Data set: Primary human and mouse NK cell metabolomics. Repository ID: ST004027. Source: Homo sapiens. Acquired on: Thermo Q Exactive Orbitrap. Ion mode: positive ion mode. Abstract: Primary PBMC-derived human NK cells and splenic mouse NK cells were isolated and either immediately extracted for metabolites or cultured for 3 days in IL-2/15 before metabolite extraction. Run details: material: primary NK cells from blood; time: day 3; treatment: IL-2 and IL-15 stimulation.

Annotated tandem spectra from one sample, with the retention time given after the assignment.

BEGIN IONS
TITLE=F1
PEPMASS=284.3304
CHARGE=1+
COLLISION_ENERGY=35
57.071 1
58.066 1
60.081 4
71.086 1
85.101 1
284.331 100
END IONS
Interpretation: Likely formula C19H42N ([M]+, ion C19H42N+). Retention 2.6 min.
Candidates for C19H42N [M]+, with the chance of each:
0.18 cetrimonium, CCCCCCCCCCCCCCCC[N+](C)(C)C
0.82 something else
Peak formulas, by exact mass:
m/z 284.331 C19H42N+ (precursor)
m/z 85.101 C6H13+
m/z 71.086 C5H11+
m/z 60.081 C3H10N+
m/z 58.066 C3H8N+
m/z 57.071 C4H9+

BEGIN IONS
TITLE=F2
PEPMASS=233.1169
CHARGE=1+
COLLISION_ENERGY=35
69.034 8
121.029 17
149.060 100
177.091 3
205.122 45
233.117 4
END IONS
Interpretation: Composition C14H17O3+; not identified further. Retention 1.9 min.
Peak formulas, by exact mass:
m/z 233.117 C14H17O3+ (precursor)
m/z 205.122 C13H17O2+
m/z 149.060 C9H9O2+
m/z 121.029 C7H5O2+
m/z 69.034 C4H5O+

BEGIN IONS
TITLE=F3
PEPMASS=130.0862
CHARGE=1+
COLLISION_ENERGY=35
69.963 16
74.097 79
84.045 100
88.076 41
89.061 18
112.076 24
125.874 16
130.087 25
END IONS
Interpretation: Likely formula C6H11NO2 ([M+H]+, ion C6H12NO2+). Retention 1.9 min.
Peak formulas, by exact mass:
m/z 130.087 C6H12NO2+ (precursor)
m/z 112.076 C6H10NO+
m/z 89.061 C4H9O2+
m/z 88.076 C4H10NO+
m/z 84.045 C4H6NO+
m/z 74.097 C4H12N+

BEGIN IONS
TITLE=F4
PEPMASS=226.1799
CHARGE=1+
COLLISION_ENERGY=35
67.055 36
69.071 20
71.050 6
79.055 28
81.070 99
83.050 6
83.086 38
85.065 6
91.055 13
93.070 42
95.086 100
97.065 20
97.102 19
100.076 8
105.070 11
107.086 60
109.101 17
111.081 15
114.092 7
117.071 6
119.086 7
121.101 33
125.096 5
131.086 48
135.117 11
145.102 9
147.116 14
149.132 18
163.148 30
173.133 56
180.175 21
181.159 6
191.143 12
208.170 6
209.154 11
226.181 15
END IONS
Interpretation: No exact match. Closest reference: Brassylic acid, O=C(O)CCCCCCCCCCCC(=O)O ([M+H-H2O]+ 227.1642), shifted by -0.9840 (+HN -O). That gives C13H24NO2+. Reads as O replaced by NH (such as acid to amide). Treat the relationship as a lead only. Retention 1.7 min.
Peak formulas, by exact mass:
m/z 226.181 C13H24NO2+ (precursor)
m/z 209.154 C13H21O2+
m/z 208.170 C13H22NO+
m/z 191.143 C13H19O+
m/z 181.159 C12H21O+
m/z 180.175 C12H22N+
m/z 173.133 C13H17+
m/z 163.148 C12H19+
m/z 149.132 C11H17+
m/z 147.116 C11H15+
m/z 145.102 C11H13+
m/z 135.117 C10H15+
m/z 131.086 C10H11+
m/z 125.096 C8H13O+
m/z 121.101 C9H13+
m/z 119.086 C9H11+
m/z 117.071 C9H9+
m/z 114.092 C6H12NO+
m/z 111.081 C7H11O+
m/z 109.101 C8H13+
m/z 107.086 C8H11+
m/z 105.070 C8H9+
m/z 100.076 C5H10NO+
m/z 97.102 C7H13+
m/z 97.065 C6H9O+
m/z 95.086 C7H11+
m/z 93.070 C7H9+
m/z 91.055 C7H7+
m/z 85.065 C5H9O+
m/z 83.086 C6H11+
m/z 83.050 C5H7O+
m/z 81.070 C6H9+
m/z 79.055 C6H7+

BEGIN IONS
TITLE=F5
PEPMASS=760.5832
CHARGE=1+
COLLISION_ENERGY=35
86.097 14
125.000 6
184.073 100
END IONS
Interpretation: PC 34:1, C42H82NO8P, [M+H]+; phosphatidylcholine by its class-specific fragments. Retention 1.7 min.
Peak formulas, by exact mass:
m/z 184.073 C5H15NO4P+
m/z 125.000 C2H6O4P+
m/z 86.097 C5H12N+

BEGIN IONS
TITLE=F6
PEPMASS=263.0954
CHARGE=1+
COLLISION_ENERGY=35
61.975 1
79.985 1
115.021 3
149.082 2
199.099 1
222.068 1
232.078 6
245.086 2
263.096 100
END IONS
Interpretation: C12H14N4OS, seen as [M+H]+; assigned to Thiochrome, CC1=C(CCO)SC2=Nc3nc(C)ncc3CN21. Class: Diazines. Retention 2.7 min.
Candidates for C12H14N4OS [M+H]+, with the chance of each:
0.93 Thiochrome, CC1=C(CCO)SC2=Nc3nc(C)ncc3CN21
0.07 something else
Peak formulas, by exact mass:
m/z 263.096 C12H15N4OS+ (precursor)
m/z 245.086 C12H13N4S+
m/z 199.099 C11H11N4+
m/z 149.082 C7H9N4+
m/z 115.021 C5H7OS+

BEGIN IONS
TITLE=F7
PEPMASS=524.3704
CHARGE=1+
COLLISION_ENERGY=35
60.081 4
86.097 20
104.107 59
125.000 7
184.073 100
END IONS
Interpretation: Level 3: LPC 18:0 | C26H54NO7P | [M+H]+. Retention 1.9 min.
Peak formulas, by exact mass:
m/z 184.073 C5H15NO4P+
m/z 125.000 C2H6O4P+
m/z 104.107 C5H14NO+
m/z 86.097 C5H12N+
m/z 60.081 C3H10N+

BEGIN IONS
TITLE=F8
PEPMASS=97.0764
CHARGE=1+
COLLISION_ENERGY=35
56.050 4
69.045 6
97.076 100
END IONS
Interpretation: Composition C5H9N2+; not identified further. Retention 2.7 min.
Peak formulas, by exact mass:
m/z 97.076 C5H9N2+ (precursor)
m/z 69.045 C3H5N2+
m/z 56.050 C3H6N+

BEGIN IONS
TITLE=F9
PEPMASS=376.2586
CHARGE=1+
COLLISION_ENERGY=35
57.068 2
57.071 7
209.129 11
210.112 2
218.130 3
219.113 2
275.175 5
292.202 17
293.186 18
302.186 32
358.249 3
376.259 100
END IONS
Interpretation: Composition C21H34N3O3+; not identified further. Retention 1.8 min.
Peak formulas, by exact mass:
m/z 376.259 C21H34N3O3+ (precursor)
m/z 358.249 C21H32N3O2+
m/z 302.186 C17H24N3O2+
m/z 293.186 C16H25N2O3+
m/z 292.202 C16H26N3O2+
m/z 275.175 C16H23N2O2+
m/z 219.113 C12H15N2O2+
m/z 218.130 C12H16N3O+
m/z 210.112 C11H16NO3+
m/z 209.129 C11H17N2O2+
m/z 57.071 C4H9+

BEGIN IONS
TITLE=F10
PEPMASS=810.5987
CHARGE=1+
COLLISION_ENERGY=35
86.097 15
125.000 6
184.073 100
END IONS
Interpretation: Likely formula C46H84NO8P ([M+H]+, ion C46H85NO8P+). Class: Glycerophospholipids. Retention 2.4 min.
Peak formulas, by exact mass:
m/z 184.073 C5H15NO4P+
m/z 125.000 C2H6O4P+
m/z 86.097 C5H12N+

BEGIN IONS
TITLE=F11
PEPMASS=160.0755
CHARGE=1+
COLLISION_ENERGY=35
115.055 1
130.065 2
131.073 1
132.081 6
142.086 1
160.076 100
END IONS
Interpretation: Likely formula C10H9NO ([M+H]+, ion C10H10NO+). Retention 2.3 min.
Peak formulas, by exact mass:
m/z 160.076 C10H10NO+ (precursor)
m/z 132.081 C9H10N+
m/z 130.065 C9H8N+
m/z 115.055 C9H7+

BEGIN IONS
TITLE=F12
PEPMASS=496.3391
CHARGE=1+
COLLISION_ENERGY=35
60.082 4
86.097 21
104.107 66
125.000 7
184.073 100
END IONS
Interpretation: Lipid: LPC 16:0 (C24H50NO7P, [M+H]+). Retention 1.9 min.
Peak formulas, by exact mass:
m/z 184.073 C5H15NO4P+
m/z 125.000 C2H6O4P+
m/z 104.107 C5H14NO+
m/z 86.097 C5H12N+
m/z 60.082 C3H10N+

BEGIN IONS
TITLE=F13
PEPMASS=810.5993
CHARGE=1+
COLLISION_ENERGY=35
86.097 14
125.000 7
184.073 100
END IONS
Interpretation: [M+H]+ of PC 38:4, C46H84NO8P (rule-based lipid annotation). Retention 2.0 min.
Peak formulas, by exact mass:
m/z 184.073 C5H15NO4P+
m/z 125.000 C2H6O4P+
m/z 86.097 C5H12N+

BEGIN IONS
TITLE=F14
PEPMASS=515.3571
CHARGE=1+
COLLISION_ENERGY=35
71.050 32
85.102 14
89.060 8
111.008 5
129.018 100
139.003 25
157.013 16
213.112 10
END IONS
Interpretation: Butyryl trihexyl citrate, C28H50O8, [M+H]+, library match (level 2). SMILES CCCCCCOC(=O)CC(CC(=O)OCCCCCC)(OC(=O)CCC)C(=O)OCCCCCC. Retention 1.7 min.
Peak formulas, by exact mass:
m/z 213.112 C11H17O4+
m/z 157.013 C6H5O5+
m/z 129.018 C5H5O4+
m/z 111.008 C5H3O3+
m/z 85.102 C6H13+
m/z 71.050 C4H7O+

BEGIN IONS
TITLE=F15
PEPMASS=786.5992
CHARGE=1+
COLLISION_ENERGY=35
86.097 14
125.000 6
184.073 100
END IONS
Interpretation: Fragments are those of a phosphatidylcholine. Mass fits PC 36:2, C44H84NO8P, as [M+H]+. Retention 1.8 min.
Peak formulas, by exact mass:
m/z 184.073 C5H15NO4P+
m/z 125.000 C2H6O4P+
m/z 86.097 C5H12N+

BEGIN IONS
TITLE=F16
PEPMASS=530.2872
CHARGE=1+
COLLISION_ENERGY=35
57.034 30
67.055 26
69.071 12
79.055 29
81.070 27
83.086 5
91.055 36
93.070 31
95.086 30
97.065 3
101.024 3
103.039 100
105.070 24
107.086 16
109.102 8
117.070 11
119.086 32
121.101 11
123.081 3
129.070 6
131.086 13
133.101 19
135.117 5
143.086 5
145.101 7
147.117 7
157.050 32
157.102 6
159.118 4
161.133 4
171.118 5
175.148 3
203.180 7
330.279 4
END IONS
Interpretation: Composition C26H45NO8P+; not identified further. Class: Glycerophospholipids. Retention 1.8 min.
Peak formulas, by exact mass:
m/z 203.180 C15H23+
m/z 171.118 C13H15+
m/z 157.102 C12H13+
m/z 157.050 C7H9O4+
m/z 147.117 C11H15+
m/z 145.101 C11H13+
m/z 143.086 C11H11+
m/z 135.117 C10H15+
m/z 133.101 C10H13+
m/z 131.086 C10H11+
m/z 129.070 C10H9+
m/z 121.101 C9H13+
m/z 119.086 C9H11+
m/z 117.070 C9H9+
m/z 109.102 C8H13+
m/z 107.086 C8H11+
m/z 105.070 C8H9+
m/z 103.039 C4H7O3+
m/z 95.086 C7H11+
m/z 93.070 C7H9+
m/z 91.055 C7H7+
m/z 83.086 C6H11+
m/z 81.070 C6H9+
m/z 79.055 C6H7+
m/z 69.071 C5H9+
m/z 67.055 C5H7+
m/z 57.034 C3H5O+
